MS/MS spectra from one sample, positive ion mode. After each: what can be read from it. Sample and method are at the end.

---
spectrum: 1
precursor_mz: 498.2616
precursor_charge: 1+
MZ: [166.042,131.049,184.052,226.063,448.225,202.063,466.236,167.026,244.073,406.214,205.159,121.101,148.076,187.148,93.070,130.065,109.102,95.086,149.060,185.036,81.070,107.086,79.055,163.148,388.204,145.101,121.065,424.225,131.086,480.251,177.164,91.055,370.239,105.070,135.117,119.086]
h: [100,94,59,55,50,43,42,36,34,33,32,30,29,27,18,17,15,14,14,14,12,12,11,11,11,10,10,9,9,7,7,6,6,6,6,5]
label: [null,"C9H7O+",null,"C10H13NO3P+","C24H35NO5P+ loss of CH6O2","C8H13NO3P+","C24H37NO6P+ loss of CH4O",null,"C10H15NO4P+","C22H33NO4P+ loss of C3H8O3","C14H21O+","C9H13+","C9H10NO+","C14H19+","C7H9+","C9H8N+","C8H13+","C7H11+","C9H9O2+","C8H10O3P+","C6H9+","C8H11+","C6H7+","C12H19+","C22H31NO3P+ loss of C3H10O4","C11H13+","C8H9O+","C22H35NO5P+ loss of C3H6O2","C10H11+","C25H39NO6P+ loss of H2O","C13H21+","C7H7+","C23H32NO3+ loss of C2H9O4P","C8H9+","C10H15+","C9H11+"]
ID: Ion C25H41NO7P+; neutral C25H40NO7P, RDBE 7; structure open. RT 9.2 min.

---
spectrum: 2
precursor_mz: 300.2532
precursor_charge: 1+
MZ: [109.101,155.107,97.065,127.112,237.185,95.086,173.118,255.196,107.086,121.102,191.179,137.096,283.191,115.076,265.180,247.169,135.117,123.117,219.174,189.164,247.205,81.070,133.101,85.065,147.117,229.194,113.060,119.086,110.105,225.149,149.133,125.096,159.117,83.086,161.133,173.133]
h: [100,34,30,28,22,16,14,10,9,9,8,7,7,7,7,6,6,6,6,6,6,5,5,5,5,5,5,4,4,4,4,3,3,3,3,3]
label: ["C8H13+ loss of C9H21NO3","C9H15O2+ loss of C8H19NO","C6H9O+","C8H15O+ loss of C9H19NO2","C15H25O2+ loss of C2H9NO","C7H11+","C9H17O3+ loss of C8H17N","C15H27O3+ loss of C2H7N","C8H11+ loss of C9H23NO3","C9H13+ loss of C8H21NO3","C14H23+ loss of C3H11NO3","C9H13O+ loss of C8H21NO2",null,"C6H11O2+ loss of C11H23NO",null,null,"C10H15+ loss of C7H19NO3","C9H15+ loss of C8H19NO3","C15H23O+ loss of C2H11NO2","C14H21+ loss of C3H13NO3","C17H27O+ loss of 2 H2O + NH3","C6H9+","C10H13+ loss of C7H21NO3","C5H9O+","C11H15+ loss of C6H19NO3",null,"C6H9O2+ loss of C11H25NO","C9H11+ loss of C8H23NO3",null,null,"C11H17+ loss of C6H17NO3",null,null,null,null,null]
ID: Ion C17H34NO3+, likely [M+NH4]+ of C17H30O3; structure open. (p = 0.82). RT 9.2 min.

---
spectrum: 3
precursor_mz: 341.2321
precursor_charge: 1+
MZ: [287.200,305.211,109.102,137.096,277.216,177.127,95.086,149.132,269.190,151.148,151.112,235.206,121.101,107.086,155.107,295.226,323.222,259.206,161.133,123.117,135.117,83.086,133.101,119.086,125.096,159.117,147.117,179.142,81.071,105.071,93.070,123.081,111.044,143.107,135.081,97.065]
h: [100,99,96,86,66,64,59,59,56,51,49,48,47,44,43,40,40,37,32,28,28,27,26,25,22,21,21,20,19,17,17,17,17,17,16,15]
label: ["C19H27O2+ loss of 3 H2O","C19H29O3+ loss of 2 H2O","C8H13+","C9H13O+","C18H29O2+ loss of CH2O2 + H2O","C12H17O+ loss of C7H16O4","C7H11+","C11H17+ loss of C8H16O5","C19H25O+ loss of H8O4","C11H19+ loss of C8H14O5","C10H15O+ loss of C9H18O4","C16H27O+ loss of C3H6O4","C9H13+","C8H11+","C9H15O2+ loss of C10H18O3","C18H31O3+ loss of CH2O2","C19H31O4+ loss of H2O","C18H27O+ loss of CH6O4","C12H17+ loss of C7H16O5","C9H15+","C10H15+","C6H11+","C10H13+","C9H11+","C8H13O+","C12H15+ loss of C7H18O5","C11H15+ loss of C8H18O5",null,"C6H9+","C8H9+","C7H9+","C8H11O+","C6H7O2+","C8H15O2+ loss of C11H18O3","C9H11O+","C6H9O+"]
ID: Ion C19H33O5+, likely [M+H]+ of C19H32O5; structure open. (p = 0.80). RT 9.2 min.

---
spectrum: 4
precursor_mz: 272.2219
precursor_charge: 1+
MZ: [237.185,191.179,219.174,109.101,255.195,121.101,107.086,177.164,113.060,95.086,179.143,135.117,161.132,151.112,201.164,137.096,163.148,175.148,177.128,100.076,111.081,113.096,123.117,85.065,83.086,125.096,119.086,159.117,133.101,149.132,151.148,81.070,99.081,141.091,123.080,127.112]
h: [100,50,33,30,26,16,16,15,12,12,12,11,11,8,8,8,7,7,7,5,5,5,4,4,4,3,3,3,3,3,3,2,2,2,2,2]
label: ["C15H25O2+ loss of H2O + NH3","C14H23+ loss of CH7NO3","C15H23O+ loss of 2 H2O + NH3","C8H13+ loss of C7H17NO3",null,"C9H13+ loss of C6H17NO3","C8H11+ loss of C7H19NO3","C13H21+ loss of C2H9NO3","C6H9O2+ loss of C9H21NO","C7H11+ loss of C8H19NO3",null,"C10H15+ loss of C5H15NO3","C12H17+ loss of C3H13NO3",null,"C15H21+ loss of H9NO3","C9H13O+ loss of C6H17NO2","C12H19+ loss of C3H11NO3","C13H19+ loss of C2H11NO3","C12H17O+ loss of C3H13NO2",null,"C7H11O+ loss of C8H19NO2","C7H13O+ loss of C8H17NO2","C9H15+ loss of C6H15NO3",null,null,"C8H13O+ loss of C7H17NO2","C9H11+ loss of C6H19NO3","C12H15+ loss of C3H15NO3","C10H13+ loss of C5H17NO3","C11H17+ loss of C4H13NO3","C11H19+ loss of C4H11NO3","C6H9+ loss of C9H21NO3","C6H11O+ loss of C9H19NO2","C8H13O2+ loss of C7H17NO","C8H11O+ loss of C7H19NO2","C8H15O+ loss of C7H15NO2"]
ID: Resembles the [M+NH4]+ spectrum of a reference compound (C=CC(C)(O)CCC=C(C)C1CC=C(C)C(=O)O1, m/z 268.1907); the precursor differs by +H4. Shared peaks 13, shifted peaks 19. That gives C15H26O3 ([M+NH4]+). Treat the relationship as a lead only. RT 9.2 min.

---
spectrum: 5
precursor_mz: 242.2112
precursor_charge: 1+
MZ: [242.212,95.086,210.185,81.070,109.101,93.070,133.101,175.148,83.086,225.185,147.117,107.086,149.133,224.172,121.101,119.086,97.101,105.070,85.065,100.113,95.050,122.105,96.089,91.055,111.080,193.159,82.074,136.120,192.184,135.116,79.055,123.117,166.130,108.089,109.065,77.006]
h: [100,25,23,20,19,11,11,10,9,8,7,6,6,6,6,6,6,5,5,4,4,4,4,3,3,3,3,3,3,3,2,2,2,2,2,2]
label: ["C14H28NO2+ precursor","C7H11+ loss of C7H17NO2","C13H24NO+ loss of CH4O","C6H9+ loss of C8H19NO2","C8H13+ loss of C6H15NO2","C7H9+ loss of C7H19NO2","C10H13+ loss of C4H15NO2","C13H19+ loss of CH9NO2","C6H11+ loss of C8H17NO2","C14H25O2+ loss of NH3","C11H15+ loss of C3H13NO2","C8H11+ loss of C6H17NO2","C11H17+ loss of C3H11NO2",null,"C9H13+ loss of C5H15NO2","C9H11+ loss of C5H17NO2","C7H13+ loss of C7H15NO2","C8H9+ loss of C6H19NO2","C5H9O+ loss of C9H19NO","C6H14N+ loss of C8H14O2","C6H7O+ loss of C8H21NO",null,null,"C7H7+ loss of C7H21NO2","C7H11O+ loss of C7H17NO","C13H21O+ loss of CH7NO",null,null,null,null,"C6H7+ loss of C8H21NO2","C9H15+ loss of C5H13NO2",null,null,"C7H9O+ loss of C7H19NO",null]
ID: Ion formula C14H28NO2+; adduct and structure open. (p = 1.00). RT 9.4 min.

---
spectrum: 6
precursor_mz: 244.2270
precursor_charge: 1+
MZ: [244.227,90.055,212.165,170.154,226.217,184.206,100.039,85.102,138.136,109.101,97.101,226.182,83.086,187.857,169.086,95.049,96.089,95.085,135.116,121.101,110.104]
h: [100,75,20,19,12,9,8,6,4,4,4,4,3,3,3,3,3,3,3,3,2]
label: ["C14H30NO2+ precursor","C3H8NO2+ loss of C11H22",null,"C10H20NO+ loss of C4H10O","C14H28NO+ loss of H2O","C12H26N+ loss of C2H4O2",null,"C6H13+ loss of C8H17NO2",null,"C8H13+ loss of C6H17NO2","C7H13+ loss of C7H17NO2",null,"C6H11+ loss of C8H19NO2",null,null,null,null,null,null,null,null]
ID: Ion C14H30NO2+, likely [M+H]+ of C14H29NO2; structure open. Likely class: Carboxylic acids and derivatives. (p = 0.93). RT 9.5 min.

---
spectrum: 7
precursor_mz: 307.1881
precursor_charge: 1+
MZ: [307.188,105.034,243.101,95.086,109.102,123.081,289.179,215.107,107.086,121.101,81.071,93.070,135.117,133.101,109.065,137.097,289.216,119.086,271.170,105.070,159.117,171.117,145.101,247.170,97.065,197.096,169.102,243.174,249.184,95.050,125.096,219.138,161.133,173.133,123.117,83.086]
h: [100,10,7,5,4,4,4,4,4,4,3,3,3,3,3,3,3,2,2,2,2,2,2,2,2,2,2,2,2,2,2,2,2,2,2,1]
label: ["C16H28NaO4+ precursor","C7H5O+",null,"C7H11+","C8H13+ loss of C8H15NaO4","C8H11O+ loss of C8H17NaO3",null,null,"C8H11+","C9H13+ loss of C7H15NaO4","C6H9+","C7H9+","C10H15+ loss of C6H13NaO4","C10H13+ loss of C6H15NaO4","C7H9O+ loss of C9H19NaO3","C9H13O+ loss of C7H15NaO3",null,"C9H11+ loss of C7H17NaO4",null,"C8H9+","C12H15+ loss of C4H13NaO4","C13H15+ loss of C3H13NaO4","C11H13+ loss of C5H15NaO4","C16H23O2+ loss of H5NaO2","C6H9O+",null,"C13H13+ loss of C3H15NaO4",null,"C14H26NaO2+ loss of C2H2O2","C6H7O+","C8H13O+ loss of C8H15NaO3","C14H19O2+ loss of C2H9NaO2","C12H17+ loss of C4H11NaO4","C13H17+ loss of C3H11NaO4","C9H15+ loss of C7H13NaO4","C6H11+"]
ID: Ion formula C16H28NaO4+; adduct and structure open. Another ion of the same compound would help confirm this. (p = 0.94). RT 9.5 min.

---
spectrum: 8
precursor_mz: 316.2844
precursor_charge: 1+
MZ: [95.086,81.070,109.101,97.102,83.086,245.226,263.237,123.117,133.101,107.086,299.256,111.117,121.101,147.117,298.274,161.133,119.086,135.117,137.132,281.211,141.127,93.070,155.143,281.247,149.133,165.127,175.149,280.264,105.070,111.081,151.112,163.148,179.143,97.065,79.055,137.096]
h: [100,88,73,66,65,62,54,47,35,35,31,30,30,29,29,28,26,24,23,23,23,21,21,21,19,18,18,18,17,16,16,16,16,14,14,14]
label: ["C7H11+","C6H9+","C8H13+","C7H13+","C6H11+","C18H29+ loss of H9NO3","C18H31O+ loss of 2 H2O + NH3","C9H15+ loss of C9H23NO3","C10H13+ loss of C8H25NO3","C8H11+",null,"C8H15+","C9H13+ loss of C9H25NO3","C11H15+ loss of C7H23NO3","C18H36NO2+ loss of H2O","C12H17+ loss of C6H21NO3","C9H11+ loss of C9H27NO3","C10H15+ loss of C8H23NO3","C10H17+ loss of C8H21NO3",null,"C9H17O+ loss of C9H21NO2","C7H9+","C10H19O+ loss of C8H19NO2","C18H33O2+ loss of H2O + NH3","C11H17+ loss of C7H21NO3","C11H17O+ loss of C7H21NO2",null,"C18H34NO+ loss of 2 H2O","C8H9+","C7H11O+","C10H15O+ loss of C8H23NO2","C12H19+ loss of C6H19NO3",null,"C6H9O+","C6H7+","C9H13O+ loss of C9H25NO2"]
ID: Ion formula C18H38NO3+; adduct and structure open. (p = 1.00). RT 9.5 min.

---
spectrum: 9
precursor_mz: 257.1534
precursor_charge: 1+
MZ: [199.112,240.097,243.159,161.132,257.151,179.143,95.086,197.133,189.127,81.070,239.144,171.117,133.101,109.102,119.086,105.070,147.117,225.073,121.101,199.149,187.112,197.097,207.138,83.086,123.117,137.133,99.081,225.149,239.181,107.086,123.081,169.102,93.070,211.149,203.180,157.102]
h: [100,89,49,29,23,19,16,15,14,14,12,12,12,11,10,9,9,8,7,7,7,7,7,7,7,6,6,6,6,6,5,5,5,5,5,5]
label: ["C14H15O+ loss of C3H6O",null,null,"C12H17+ loss of C5H4O2",null,null,"C7H11+ loss of C10H10O2","C15H17+ loss of C2H4O2","C13H17O+ loss of C4H4O","C6H9+ loss of C11H12O2","C17H19O+ loss of H2O","C13H15+ loss of C4H6O2","C10H13+ loss of C7H8O2","C8H13+ loss of C9H8O2","C9H11+ loss of C8H10O2","C8H9+ loss of C9H12O2","C11H15+ loss of C6H6O2",null,"C9H13+ loss of C8H8O2","C15H19+ loss of C2H2O2","C13H15O+ loss of C4H6O","C14H13O+ loss of C3H8O","C13H19O2+ loss of C4H2","C6H11+ loss of C11H10O2","C9H15+ loss of C8H6O2","C10H17+ loss of C7H4O2","C6H11O+ loss of C11H10O",null,null,"C8H11+ loss of C9H10O2","C8H11O+ loss of C9H10O","C13H13+ loss of C4H8O2","C7H9+ loss of C10H12O2","C16H19+ loss of CH2O2",null,"C12H13+ loss of C5H8O2"]
ID: Ion formula C17H21O2+; adduct and structure open. (p = 0.99). RT 9.6 min.

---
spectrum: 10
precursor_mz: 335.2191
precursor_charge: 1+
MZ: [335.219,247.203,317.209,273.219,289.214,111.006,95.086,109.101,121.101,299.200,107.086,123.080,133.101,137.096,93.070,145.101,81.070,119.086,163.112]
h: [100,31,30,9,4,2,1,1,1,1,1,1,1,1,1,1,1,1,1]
label: ["C18H32NaO4+ precursor","C15H28NaO+ loss of C3H4O3","C18H30NaO3+ loss of H2O","C17H30NaO+ loss of CH2O3","C17H30NaO2+ loss of CH2O2","C3H4NaO3+",null,null,null,null,null,null,null,null,null,null,null,null,null]
ID: Ion C18H32NaO4+, likely [M+Na]+ of C18H32O4; structure open. (p = 0.98). RT 9.6 min.

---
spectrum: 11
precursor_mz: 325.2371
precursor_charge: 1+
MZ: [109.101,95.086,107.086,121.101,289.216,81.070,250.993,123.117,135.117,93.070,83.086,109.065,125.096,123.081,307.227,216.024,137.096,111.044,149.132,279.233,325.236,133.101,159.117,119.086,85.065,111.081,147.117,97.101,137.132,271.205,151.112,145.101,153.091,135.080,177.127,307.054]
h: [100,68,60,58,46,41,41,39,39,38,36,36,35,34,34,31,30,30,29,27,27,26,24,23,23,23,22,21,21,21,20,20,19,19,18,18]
label: ["C8H13+","C7H11+","C8H11+","C9H13+","C19H29O2+ loss of 2 H2O","C6H9+",null,"C9H15+","C10H15+ loss of C9H18O4","C7H9+","C6H11+","C7H9O+","C8H13O+","C8H11O+","C19H31O3+ loss of H2O",null,"C9H13O+ loss of C10H20O3","C6H7O2+","C11H17+ loss of C8H16O4","C18H31O2+ loss of CH2O2","C19H33O4+ precursor","C10H13+ loss of C9H20O4","C12H15+ loss of C7H18O4","C9H11+","C5H9O+","C7H11O+","C11H15+ loss of C8H18O4","C7H13+","C10H17+ loss of C9H16O4","C19H27O+ loss of 3 H2O","C10H15O+ loss of C9H18O3","C11H13+ loss of C8H20O4","C9H13O2+ loss of C10H20O2","C9H11O+ loss of C10H22O3","C12H17O+ loss of C7H16O3",null]
ID: Ion formula C19H33O4+; adduct and structure open. (p = 1.00). RT 9.6 min.

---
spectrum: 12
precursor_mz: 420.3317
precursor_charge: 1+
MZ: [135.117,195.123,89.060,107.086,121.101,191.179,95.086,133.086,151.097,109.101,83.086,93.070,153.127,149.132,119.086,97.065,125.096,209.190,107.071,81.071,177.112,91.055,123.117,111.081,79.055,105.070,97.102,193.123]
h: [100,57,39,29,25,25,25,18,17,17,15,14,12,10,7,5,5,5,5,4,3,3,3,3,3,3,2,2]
label: ["C10H15+","C8H19O5+",null,"C8H11+","C9H13+","C14H23+","C7H11+",null,"C6H15O4+","C8H13+","C6H11+","C7H9+","C10H17O+","C11H17+","C9H11+","C6H9O+","C8H13O+","C14H25O+","C4H11O3+",null,null,null,null,null,null,null,null,null]
ID: Ion C22H46NO6+, likely [M+NH4]+ of C22H42O6; structure open. (p = 0.91). RT 9.7 min.

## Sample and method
Source given for the study: environmental samples
MS platform: Q Exactive
Setting: nearshore
Extract: solid phase extraction (PPL), methanol elution
Material: seawater dissolved organic matter
Method: C18 reverse phase, Q Exactive
Depth (m): 10
Dataset: DOM samples from Aruba 2019
